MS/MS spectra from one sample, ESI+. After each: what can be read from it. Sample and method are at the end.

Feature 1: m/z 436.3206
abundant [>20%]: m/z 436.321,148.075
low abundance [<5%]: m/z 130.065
Ion formula probably C29H42NO2+. Eluted at 8.2 min.
Structure candidates for C29H41NO2 [M+H]+, most likely first: COC1CC2C3CCC(C(C)C=Cc4ncccc4O)C3(C)CCC2C2(C)CCC3CC312, p=0.11 | something else, p=0.89
Peaks: 436.321 C29H42NO2+ precursor | 148.075 C9H10NO+ | 130.065 C9H8N+

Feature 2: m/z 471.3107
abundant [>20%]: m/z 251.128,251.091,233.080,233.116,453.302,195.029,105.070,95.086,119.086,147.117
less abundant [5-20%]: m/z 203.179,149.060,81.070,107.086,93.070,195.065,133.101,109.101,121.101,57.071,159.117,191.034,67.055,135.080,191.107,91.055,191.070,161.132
Composition C29H43O5+; not identified further. Eluted at 8.3 min.
Peaks: 453.302 C29H41O4+ (H2O lost) | 251.128 C14H19O4+ | 251.091 C13H15O5+ | 233.080 C13H13O4+ | 203.179 C15H23+ | 195.065 C10H11O4+ | 195.029 C9H7O5+ | 191.107 C12H15O2+ | 191.070 C11H11O3+ | 191.034 C10H7O4+ | 161.132 C12H17+ | 159.117 C12H15+ | 149.060 C9H9O2+ | 147.117 C11H15+ | 135.080 C9H11O+ | 133.101 C10H13+ | 121.101 C9H13+ | 119.086 C9H11+ | 109.101 C8H13+ | 107.086 C8H11+ | 105.070 C8H9+ | 95.086 C7H11+ | 93.070 C7H9+ | 91.055 C7H7+ | 81.070 C6H9+ | 67.055 C5H7+ | 57.071 C4H9+

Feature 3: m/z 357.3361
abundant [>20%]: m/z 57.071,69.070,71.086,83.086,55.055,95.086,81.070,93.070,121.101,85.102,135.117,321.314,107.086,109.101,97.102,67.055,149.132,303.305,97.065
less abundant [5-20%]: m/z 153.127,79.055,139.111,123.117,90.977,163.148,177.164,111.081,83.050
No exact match. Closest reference: FA 22:1 ([M+H]+ 339.3258), shifted by +18.0106 (+H2O). 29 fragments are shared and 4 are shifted. That gives C22H45O3+. Likely change: water added: a hydrated form, or a less dehydrated ion of the same compound. The link is tentative. Eluted at 8.3 min.
Peaks: 321.314 C22H41O+ (2 H2O lost) | 303.305 C22H39+ (3 H2O lost) | 177.164 C13H21+ | 163.148 C12H19+ | 153.127 C10H17O+ | 149.132 C11H17+ | 139.111 C9H15O+ | 135.117 C10H15+ | 123.117 C9H15+ | 121.101 C9H13+ | 111.081 C7H11O+ | 109.101 C8H13+ | 107.086 C8H11+ | 97.102 C7H13+ | 97.065 C6H9O+ | 95.086 C7H11+ | 93.070 C7H9+ | 85.102 C6H13+ | 83.086 C6H11+ | 83.050 C5H7O+ | 81.070 C6H9+ | 79.055 C6H7+ | 71.086 C5H11+ | 69.070 C5H9+ | 67.055 C5H7+ | 57.071 C4H9+ | 55.055 C4H7+

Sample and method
Mass spectrometer: Q Exactive Plus
Study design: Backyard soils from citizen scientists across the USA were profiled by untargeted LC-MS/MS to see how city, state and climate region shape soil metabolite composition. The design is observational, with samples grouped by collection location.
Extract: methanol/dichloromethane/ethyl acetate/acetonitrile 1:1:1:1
State: CA
Material: backyard soil
Method: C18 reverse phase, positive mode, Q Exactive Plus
Setting: city: Ladera Ranch
Title: Universtiy of Oklahoma USA soils 2019
